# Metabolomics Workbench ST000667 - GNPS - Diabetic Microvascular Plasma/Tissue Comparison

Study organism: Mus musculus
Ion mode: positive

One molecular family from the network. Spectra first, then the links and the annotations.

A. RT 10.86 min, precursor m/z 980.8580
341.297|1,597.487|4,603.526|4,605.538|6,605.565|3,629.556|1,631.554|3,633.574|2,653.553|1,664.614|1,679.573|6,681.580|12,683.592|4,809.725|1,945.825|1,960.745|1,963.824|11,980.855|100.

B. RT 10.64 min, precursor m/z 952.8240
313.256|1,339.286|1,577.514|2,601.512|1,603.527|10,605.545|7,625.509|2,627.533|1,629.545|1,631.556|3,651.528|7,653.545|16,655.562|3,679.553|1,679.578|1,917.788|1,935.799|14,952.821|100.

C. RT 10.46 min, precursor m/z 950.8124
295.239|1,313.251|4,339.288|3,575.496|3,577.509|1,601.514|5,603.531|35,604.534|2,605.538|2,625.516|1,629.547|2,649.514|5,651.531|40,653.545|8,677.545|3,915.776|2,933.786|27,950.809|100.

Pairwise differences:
C to B: +2.012, +H2
B to A: +28.034, +C2H4

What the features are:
C: Lipid: TG 58:7 (C61H104O6, [M+NH4]+).
B: Level 4: C61H110NO6+.
A: Formula only (level 4): ion C63H114NO6+; adduct uncertain.
